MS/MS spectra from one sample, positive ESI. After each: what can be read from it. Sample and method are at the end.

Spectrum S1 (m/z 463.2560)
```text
- 86.096|15 (C5H12N+)
- 87.099|2
- 120.081|7 (C8H10N+)
- 136.075|3
- 157.098|10 (C7H13N2O2+)
- 159.090|2
- 166.087|4
- 167.082|7 (C8H11N2O2+)
- 173.128|12 (C8H17N2O2+)
- 183.113|2
- 185.092|5 (C8H13N2O3+)
- 199.181|3
- 201.121|4
- 217.135|2
- 229.153|2
- 263.140|100 (C14H19N2O3+)
- 264.144|15
- 350.174|6
```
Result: Likely formula C23H34N4O6 ([M+H]+, ion C23H35N4O6+). (p = 0.98). Elutes at 242 s.
Structure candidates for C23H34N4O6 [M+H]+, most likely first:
CC(C)CC(N)C(=O)NC(CO)C(=O)N1CCCC1C(=O)NC(Cc1ccccc1)C(=O)O (in silico) 0.05
CCC(C)C(N)C(=O)NC(CO)C(=O)N1CCCC1C(=O)NC(Cc1ccccc1)C(=O)O (in silico) 0.05
not listed 0.90

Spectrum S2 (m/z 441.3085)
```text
- 86.096|10 (C5H12N+)
- 110.072|3
- 142.123|3
- 183.150|8 (C10H19N2O+)
- 185.165|5 (C10H21N2O+)
- 187.145|30 (C9H19N2O2+)
- 188.146|3
- 199.182|5 (C11H23N2O+)
- 211.144|4
- 215.139|33 (C10H19N2O3+)
- 216.141|3
- 229.156|100 (C11H21N2O3+)
- 230.158|10
- 326.208|9 (C16H28N3O4+ (C6H13NO lost))
```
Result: Likely formula C22H40N4O5 ([M+H]+, ion C22H41N4O5+). (p = 0.95). Elutes at 243 s.

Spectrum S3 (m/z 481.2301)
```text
- 86.096|21 (C5H12N+)
- 110.071|11 (C5H8N3+)
- 120.080|26 (C8H10N+)
- 128.106|6
- 129.105|8
- 159.112|7 (C7H15N2O2+)
- 166.087|24 (C9H12NO2+)
- 173.129|100 (C8H17N2O2+)
- 174.134|7
- 201.124|20 (C9H17N2O3+)
- 215.140|9 (C10H19N2O3+)
- 223.155|13
- 227.108|6 (C15H15O2+)
- 235.110|11
- 246.078|10
- 251.149|6
- 281.113|17 (C13H17N2O5+)
- 316.153|7
```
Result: Likely formula C22H32N4O8 ([M+H]+, ion C22H33N4O8+). Class: Polypeptides. (p = 0.96). Elutes at 244 s.
Structure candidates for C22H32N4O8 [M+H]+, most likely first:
CC(C)CC(NC(=O)C(N)CO)C(=O)NC(CC(=O)O)C(=O)NC(Cc1ccccc1)C(=O)O (in silico) 0.15
CCC(C)C(NC(=O)C(N)CO)C(=O)NC(CC(=O)O)C(=O)NC(Cc1ccccc1)C(=O)O (in silico) 0.05
not listed 0.80

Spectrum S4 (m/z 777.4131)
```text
- 201.125|15
- 230.115|100
- 231.117|21
- 249.123|8 (C13H17N2O3+)
- 270.147|17 (C13H16N7+)
- 282.182|10 (C14H24N3O3+)
- 377.182|23
- 383.229|19
- 401.240|12
- 413.219|8
- 417.215|8
- 431.233|9
- 433.159|8
- 512.289|12 (C27H38N5O5+)
- 530.297|24
- 531.302|10
- 548.309|15
- 777.410|13 (C36H57N8O11+ precursor)
```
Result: Likely formula C36H56N8O11 ([M+H]+, ion C36H57N8O11+). Class: Carboxylic acids and derivatives. (p = 0.93). Elutes at 245 s.

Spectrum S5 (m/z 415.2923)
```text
- 86.096|93 (C5H12N+)
- 87.098|5
- 120.080|2
- 159.092|2
- 189.124|37 (C8H17N2O3+)
- 190.128|4
- 199.181|100 (C11H23N2O+)
- 200.183|10
- 227.176|35 (C12H23N2O2+ (C8H16N2O3 lost))
- 228.178|8
- 302.210|2
- 372.082|4
```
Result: Likely formula C20H38N4O5 ([M+H]+, ion C20H39N4O5+). Class: Polypeptides. (p = 0.96). Elutes at 246 s.

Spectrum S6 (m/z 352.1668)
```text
- 93.069|3
- 103.054|12 (C8H7+)
- 110.072|4
- 118.066|5
- 120.081|100 (C8H10N+)
- 121.085|9
- 129.100|4
- 130.064|3
- 132.082|4
- 144.081|5
- 146.061|27 (C9H8NO+)
- 159.091|8 (C10H11N2+ (C10H11NO3 lost))
- 170.061|3
- 175.088|3
- 188.072|82 (C11H10NO2+ (C9H12N2O lost))
- 189.074|14
- 203.104|3
- 205.098|8 (C11H13N2O2+ (C9H9NO lost))
```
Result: Level 3: C20H21N3O3 | [M+H]+ | H-phe-trp-oh or isomer | NC(Cc1ccccc1)C(=O)NC(Cc1c[nH]c2ccccc12)C(=O)O. Belongs to Carboxylic acids and derivatives. Elutes at 248 s.

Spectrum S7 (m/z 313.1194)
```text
- 99.044|10 (C5H7O2+)
- 118.064|9 (C8H8N+ (C9H9NO4 lost))
- 130.065|100 (C9H8N+ (C8H9NO4 lost))
- 131.068|10
- 138.054|29 (C7H8NO2+ (C10H9NO2 lost))
- 144.080|18 (C10H10N+ (C7H7NO4 lost))
- 146.060|34 (C9H8NO+ (C8H9NO3 lost))
- 169.076|20 (C11H9N2+ (C6H8O4 lost))
- 180.081|13 (C13H10N+ (C4H7NO4 lost))
- 185.071|7 (C11H9N2O+ (C6H8O3 lost))
- 188.072|14 (C11H10NO2+ (C6H7NO2 lost))
- 197.074|15
- 208.077|7
- 212.106|17 (C14H14NO+ (C3H3NO3 lost))
- 215.082|98 (C12H11N2O2+ (C5H6O2 lost))
- 216.086|21
- 240.102|45 (C15H14NO2+ (C2H3NO2 lost))
- 241.104|7
```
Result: Likely formula C17H16N2O4 ([M+H]+, ion C17H17N2O4+). (p = 0.94). Elutes at 250 s.

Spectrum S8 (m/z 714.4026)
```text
- 86.096|6 (C5H12N+)
- 157.098|8 (C7H13N2O2+)
- 185.093|20 (C8H13N2O3+)
- 203.067|5
- 247.129|7
- 282.109|5
- 284.200|5
- 300.119|26
- 301.123|4
- 318.131|7
- 334.163|7
- 385.209|4
- 413.204|8
- 431.215|100 (C18H31N4O8+)
- 432.216|24
- 433.220|3
- 583.305|3
- 714.400|15 (C32H56N7O11+ precursor)
```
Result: Likely formula C32H55N7O11 ([M+H]+, ion C32H56N7O11+). (p = 0.94). Elutes at 251 s.

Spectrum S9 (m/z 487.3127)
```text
- 86.096|52 (C5H12N+)
- 87.100|3
- 102.055|4 (C4H8NO2+)
- 129.066|5 (C5H9N2O2+)
- 132.102|19 (C6H14NO2+)
- 197.130|76 (C10H17N2O2+)
- 198.132|9
- 199.181|99 (C11H23N2O+)
- 200.184|14
- 215.139|17 (C10H19N2O3+)
- 225.122|4 (C11H17N2O3+)
- 227.176|34 (C12H23N2O2+)
- 228.179|6
- 243.135|100 (C11H19N2O4+)
- 244.138|10
- 261.145|11 (C11H21N2O5+)
- 356.219|5
- 374.225|2
```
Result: Likely formula C23H42N4O7 ([M+H]+, ion C23H43N4O7+). (p = 0.99). Elutes at 251 s.

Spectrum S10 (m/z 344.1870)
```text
- 93.071|10 (C7H9+)
- 95.049|8 (C6H7O+)
- 105.071|13
- 119.086|9 (C9H11+)
- 120.081|20 (C8H10N+)
- 130.065|10 (C9H8N+)
- 133.102|82 (C10H13+)
- 134.105|11
- 135.081|10 (C9H11O+)
- 137.095|14 (C9H13O+)
- 161.097|78 (C11H13O+ (C9H13NO3 lost))
- 162.102|11
- 179.107|22 (C11H15O2+ (C9H11NO2 lost))
- 280.170|44 (C19H22NO+ (CH2O2 + H2O lost))
- 298.183|42
- 299.183|11
- 326.176|16 (C20H24NO3+ (H2O lost))
- 344.185|100 (C20H26NO4+ precursor)
```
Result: Composition C20H26NO4+; not identified further. (p = 0.99). Elutes at 253 s.

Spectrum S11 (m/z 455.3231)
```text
- 86.096|18 (C5H12N+)
- 110.071|4 (C5H8N3+)
- 120.081|6 (C8H10N+)
- 129.103|3
- 136.076|4 (C8H10NO+)
- 183.150|4
- 199.181|15 (C11H23N2O+)
- 200.184|4
- 201.126|5
- 227.176|4 (C12H23N2O2+)
- 229.156|100 (C11H21N2O3+)
- 230.159|14
```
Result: Composition C23H43N4O5+; not identified further. Class: Polypeptides. (p = 1.00). Elutes at 258 s.

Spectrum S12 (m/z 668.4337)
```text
- 86.096|11 (C5H12N+)
- 157.134|19 (C8H17N2O+)
- 169.134|69 (C9H17N2O+)
- 175.108|15 (C7H15N2O3+)
- 185.129|42 (C9H17N2O2+)
- 197.130|91 (C10H17N2O2+)
- 198.132|11
- 296.198|32
- 298.213|13 (C15H28N3O3+)
- 300.158|9
- 310.214|10
- 371.229|100 (C17H31N4O5+)
- 372.232|16
- 395.268|14 (C22H37NO5+•)
- 480.319|11
- 484.315|13 (C23H42N5O6+ (C9H16N2O2 lost))
- 494.335|8 (C25H44N5O5+ (C7H14N2O3 lost))
- 593.399|11 (C30H53N6O6+ (C2H5NO2 lost))
```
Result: Likely formula C32H57N7O8 ([M+H]+, ion C32H58N7O8+). Class: Polypeptides. (p = 0.98). Elutes at 261 s.

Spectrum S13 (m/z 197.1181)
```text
- 79.054|6 (C6H7+ (C5H10O3 lost))
- 91.054|41 (C7H7+ (C4H10O3 lost))
- 93.070|12 (C7H9+ (C4H8O3 lost))
- 95.048|7
- 105.070|70 (C8H9+ (C3H8O3 lost))
- 107.085|50 (C8H11+ (C3H6O3 lost))
- 109.101|6 (C8H13+ (C3H4O3 lost))
- 117.069|8 (C9H9+ (C2H8O3 lost))
- 118.077|9
- 119.085|11 (C9H11+ (C2H6O3 lost))
- 131.086|7 (C10H11+ (CH6O3 lost))
- 133.102|100 (C10H13+ (CH2O2 + H2O lost))
- 134.106|9
- 135.116|14 (C10H15+ (CH2O3 lost))
- 146.073|7
- 151.112|6 (C10H15O+ (CH2O2 lost))
- 161.097|27 (C11H13O+ (2 H2O lost))
- 179.108|35 (C11H15O2+ (H2O lost))
```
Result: Putatively Loliolide (C11H16O3, [M+H]+): CC1(C)CC(O)CC2(C)OC(=O)C=C12. Belongs to Organoheterocyclic compounds > Benzofurans. Elutes at 262 s.

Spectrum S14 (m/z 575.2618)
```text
- 86.095|4
- 115.050|4
- 120.081|5 (C8H10N+)
- 132.081|5 (C9H10N+)
- 159.093|3
- 187.087|8 (C11H11N2O+)
- 188.072|8
- 191.118|4 (C11H15N2O+)
- 201.124|2
- 205.097|16 (C11H13N2O2+)
- 206.100|2
- 215.140|4
- 219.114|5 (C12H15N2O2+)
- 246.125|16 (C15H18O3+•)
- 247.130|4
- 274.119|6 (C14H16N3O3+)
- 302.151|100 (C16H20N3O3+)
- 303.154|20
```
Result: Composition C30H35N6O6+; not identified further. Class: Polypeptides. (p = 0.98). Elutes at 266 s.

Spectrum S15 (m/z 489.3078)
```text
- 86.096|36 (C5H12N+)
- 116.070|53 (C5H10NO2+)
- 120.081|70 (C8H10N+)
- 121.085|10
- 130.065|13 (C9H8N+)
- 159.092|17 (C10H11N2+)
- 170.060|24 (C11H8NO+)
- 188.071|8 (C11H10NO2+)
- 199.181|100 (C11H23N2O+)
- 227.176|51 (C12H23N2O2+)
- 229.155|16 (C11H21N2O3+)
- 233.166|11
- 263.141|72 (C14H19N2O3+)
- 264.143|12
- 302.151|39
- 428.148|8
- 486.192|42
- 487.191|13
```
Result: Likely formula C26H40N4O5 ([M+H]+, ion C26H41N4O5+). Class: Polypeptides. (p = 0.97). Elutes at 270 s.
Structure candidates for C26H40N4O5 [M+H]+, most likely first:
CCC(C)C(NC(=O)C(N)CC(C)C)C(=O)NC(Cc1ccccc1)C(=O)N1CCCC1C(=O)O (in silico) 0.07
CC(C)CC(N)C(=O)NC(CC(C)C)C(=O)NC(Cc1ccccc1)C(=O)N1CCCC1C(=O)O (in silico) 0.07
not listed 0.86

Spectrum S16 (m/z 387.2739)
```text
- 178.120|25 (C9H17NNaO+)
- 179.126|2
- 196.129|2
- 205.132|100 (C10H18N2NaO+ (C10H18N2O lost))
- 206.135|14
- 223.144|3
```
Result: Composition C20H36N4NaO2+; not identified further. (p = 0.98). Elutes at 289 s.

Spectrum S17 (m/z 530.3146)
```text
- 138.022|17 (C3H8NO3S+)
- 147.117|5 (C11H15+)
- 149.133|4 (C11H17+)
- 156.033|100 (C3H10NO4S+)
- 157.036|4
- 158.030|4 (C2H8NO7+)
- 161.133|7 (C12H17+)
- 175.149|6 (C13H19+)
- 177.128|5 (C12H17O+)
- 201.165|11 (C15H21+)
- 215.180|9 (C16H23+)
- 238.075|10 (C8H16NO5S+)
- 321.259|10
- 339.269|21 (C24H35O+ (C3H13NO6S lost))
- 340.273|5
- 494.294|45 (C27H44NO5S+ (2 H2O lost))
- 495.297|15
- 496.294|4
```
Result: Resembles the [M+H]+ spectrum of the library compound (CC(CCC(=O)NC(CCS(=O)(=O)O)C(=O)O)C1CCC2C3C(O)CC4CC(O)CCC4(C)C3CCC12C, m/z 558.3095); the precursor differs by -CO. (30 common, 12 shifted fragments) So [M+H]+ of C27H47NO7S. Elutes at 292 s.

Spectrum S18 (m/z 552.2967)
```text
- 160.004|11 (C3H7NNaO3S+)
- 178.015|100 (C3H9NNaO4S+)
- 179.018|4
- 180.011|4
- 498.266|14
- 499.267|5
- 516.276|54
- 517.279|17
- 518.277|5
- 532.268|3
- 534.286|21 (C27H45NNaO6S+ (H2O lost))
- 535.290|7
- 536.288|2
- 552.296|8 (C27H47NNaO7S+ precursor)
```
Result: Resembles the [M+Na]+ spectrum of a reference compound (CC(CCC(=O)NC(CCS(=O)(=O)O)C(=O)O)C1CCC2C3C(O)CC4CC(O)CCC4(C)C3CCC12C, m/z 580.2915); the precursor differs by -CO. (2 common, 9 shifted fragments) Likely C27H47NO7S, observed as [M+Na]+. The link is tentative. Elutes at 292 s.

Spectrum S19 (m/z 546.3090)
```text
- 138.022|13 (C3H8NO3S+)
- 156.033|100 (C3H10NO4S+)
- 178.015|22
- 199.150|10
- 201.164|11 (C15H21+)
- 213.163|12 (C16H21+)
- 215.182|8 (C13H27S+)
- 227.184|8 (C14H27S+)
- 238.077|25 (C19H10+•)
- 319.241|20 (C24H31+)
- 337.254|57 (C24H33O+)
- 338.255|11
- 339.267|9 (C24H35O+)
- 492.277|70 (C27H42NO5S+ (3 H2O lost))
- 493.283|14
- 494.293|48
- 495.298|15
- 532.270|10
```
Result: Likely formula C27H47NO8S ([M+H]+, ion C27H48NO8S+). Class: Steroids and steroid derivatives. (p = 0.75). Elutes at 298 s.
Structure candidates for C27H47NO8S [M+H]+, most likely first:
CC(CCC(=O)NC(CO)CS(=O)(=O)O)C1CCC2C3C(O)CC4CC(O)CCC4(C)C3CC(O)C12C 0.12
CC(CCC(=O)NC(CO)CS(=O)(=O)O)C1CCC2C3C(O)C(O)C4CC(O)CCC4(C)C3CCC12C (in silico) 0.04
not listed 0.84

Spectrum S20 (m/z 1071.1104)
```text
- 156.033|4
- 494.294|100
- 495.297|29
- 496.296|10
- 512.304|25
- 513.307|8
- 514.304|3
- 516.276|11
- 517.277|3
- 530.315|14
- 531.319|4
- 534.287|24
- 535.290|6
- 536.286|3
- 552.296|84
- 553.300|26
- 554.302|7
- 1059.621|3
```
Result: Not annotated. Elutes at 316 s.

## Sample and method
Sample origin: Kyphosus vaigiensis
Mass spectrometer: maXis
Study design: Untargeted metabolomics of gut sections from Kyphosus fish fed monodiets of seaweeds (Sargassum, Gracilaria or a mixture) in captivity, compared with wild-caught fish. The design compares diets and gut sections.
Preparation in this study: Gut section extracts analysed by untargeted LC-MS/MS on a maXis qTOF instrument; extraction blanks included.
Sample metadata: treatment: Sargassum diet; material: gut (foregut or midgut); setting: farmed
Dataset: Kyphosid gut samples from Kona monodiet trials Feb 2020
